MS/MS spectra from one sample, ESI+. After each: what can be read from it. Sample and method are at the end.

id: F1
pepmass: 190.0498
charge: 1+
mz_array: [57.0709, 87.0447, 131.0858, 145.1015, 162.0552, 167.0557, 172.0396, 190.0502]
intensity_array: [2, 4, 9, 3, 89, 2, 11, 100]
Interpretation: Ion C10H8NO3+, likely [M+H]+ of C10H7NO3; structure open. Retention time: 629 s.
Chance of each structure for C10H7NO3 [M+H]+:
  Kynurenic acid, O=C(O)c1cc(=O)c2ccccc2[nH]1, p=37%
  8-hydroxy-2-quinolinecarboxylic acid, O=C(O)c1ccc2cccc(O)c2n1, p=16%
  3-Hydroxyquinoline-2-carboxylic acid, O=C(O)c1nc2ccccc2cc1O, p=6%
  something else, p=41%
Peaks:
  162.0552 C9H8NO2+ (CO lost)
  172.0396 C10H6NO2+ (H2O lost)
  190.0502 C10H8NO3+ precursor

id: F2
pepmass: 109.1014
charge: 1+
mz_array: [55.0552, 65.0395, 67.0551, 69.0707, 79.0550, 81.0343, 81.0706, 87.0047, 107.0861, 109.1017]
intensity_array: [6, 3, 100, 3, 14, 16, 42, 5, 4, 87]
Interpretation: Composition C8H13+; not identified further. Retention time: 630 s.
Peaks:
  55.0552 C4H7+ (C4H6 lost)
  67.0551 C5H7+ (C3H6 lost)
  79.0550 C6H7+ (C2H6 lost)
  81.0706 C6H9+ (C2H4 lost)
  109.1017 C8H13+ precursor

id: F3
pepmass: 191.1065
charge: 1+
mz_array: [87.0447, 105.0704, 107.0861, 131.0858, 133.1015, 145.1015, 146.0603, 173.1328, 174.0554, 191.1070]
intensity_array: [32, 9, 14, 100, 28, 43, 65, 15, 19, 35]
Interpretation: Composition C12H15O2+; not identified further. Retention time: 631 s.
Peaks:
  87.0447 C4H7O2+
  105.0704 C8H9+ (C4H6O2 lost)
  107.0861 C8H11+ (C4H4O2 lost)
  131.0858 C10H11+ (C2H4O2 lost)
  133.1015 C10H13+ (C2H2O2 lost)
  145.1015 C11H13+ (CH2O2 lost)
  191.1070 C12H15O2+ precursor

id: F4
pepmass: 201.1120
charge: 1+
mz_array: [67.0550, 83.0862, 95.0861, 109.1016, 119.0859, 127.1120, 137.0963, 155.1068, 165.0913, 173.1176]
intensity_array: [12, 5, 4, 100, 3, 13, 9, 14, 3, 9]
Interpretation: Composition C10H17O4+; not identified further. May be an in-source fragment. Retention time: 631 s.
Peaks:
  67.0550 C5H7+
  83.0862 C6H11+
  109.1016 C8H13+ (C2H4O4 lost)
  127.1120 C8H15O+ (C2H2O3 lost)
  137.0963 C9H13O+ (CH2O2 + H2O lost)
  155.1068 C9H15O2+ (CH2O2 lost)
  173.1176 C9H17O3+ (CO lost)

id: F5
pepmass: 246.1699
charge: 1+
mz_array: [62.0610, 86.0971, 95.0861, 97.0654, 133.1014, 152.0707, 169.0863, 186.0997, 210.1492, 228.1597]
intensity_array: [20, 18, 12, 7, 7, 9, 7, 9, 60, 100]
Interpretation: Ion formula probably C12H24NO4+. Retention time: 633 s.
Peaks:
  62.0610 C2H8NO+
  86.0971 C5H12N+
  95.0861 C7H11+
  97.0654 C6H9O+
  133.1014 C10H13+
  169.0863 C9H13O3+ (C3H11NO lost)
  210.1492 C12H20NO2+ (2 H2O lost)
  228.1597 C12H22NO3+ (H2O lost)

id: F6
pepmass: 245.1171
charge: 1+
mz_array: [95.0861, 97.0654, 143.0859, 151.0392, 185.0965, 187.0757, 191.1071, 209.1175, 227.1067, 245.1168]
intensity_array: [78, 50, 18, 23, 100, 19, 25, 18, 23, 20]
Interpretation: Level 4: C15H17O3+. Retention time: 633 s.
Peaks:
  95.0861 C7H11+
  97.0654 C6H9O+
  143.0859 C11H11+
  151.0392 C8H7O3+ (C7H10 lost)
  185.0965 C13H13O+ (C2H4O2 lost)
  187.0757 C12H11O2+ (C3H6O lost)
  191.1071 C12H15O2+ (C3H2O lost)
  227.1067 C15H15O2+ (H2O lost)
  245.1168 C15H17O3+ precursor

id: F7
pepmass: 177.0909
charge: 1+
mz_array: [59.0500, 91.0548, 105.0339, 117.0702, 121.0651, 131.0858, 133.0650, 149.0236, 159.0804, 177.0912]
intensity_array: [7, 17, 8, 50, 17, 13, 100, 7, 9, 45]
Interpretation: Composition C11H13O2+; not identified further. Retention time: 634 s.
Peaks:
  59.0500 C3H7O+
  91.0548 C7H7+ (C4H6O2 lost)
  105.0339 C7H5O+ (C4H8O lost)
  117.0702 C9H9+ (C2H4O2 lost)
  121.0651 C8H9O+ (C3H4O lost)
  131.0858 C10H11+ (CH2O2 lost)
  133.0650 C9H9O+ (C2H4O lost)
  159.0804 C11H11O+ (H2O lost)
  177.0912 C11H13O2+ precursor

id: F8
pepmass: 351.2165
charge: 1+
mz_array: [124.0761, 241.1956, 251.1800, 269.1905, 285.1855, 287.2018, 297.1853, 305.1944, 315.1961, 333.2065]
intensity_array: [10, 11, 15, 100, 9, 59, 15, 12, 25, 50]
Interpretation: Composition C20H31O5+; not identified further. Likely class: Prenol lipids. Retention time: 634 s.
Peaks:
  241.1956 C18H25+
  251.1800 C19H23+
  269.1905 C19H25O+ (CH6O4 lost)
  285.1855 C19H25O2+ (CH6O3 lost)
  287.2018 C19H27O2+ (CH2O2 + H2O lost)
  297.1853 C20H25O2+ (3 H2O lost)
  315.1961 C20H27O3+ (2 H2O lost)
  333.2065 C20H29O4+ (H2O lost)

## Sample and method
Organism: Mus musculus
Acquired on: Q-Exactive
Study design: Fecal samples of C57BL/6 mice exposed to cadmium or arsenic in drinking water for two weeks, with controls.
Medium: drinking water
Strain: C57BL/6
Time: 2 weeks exposure
Method: nanoLC Q-Exactive positive DDA
Material: feces
Dataset: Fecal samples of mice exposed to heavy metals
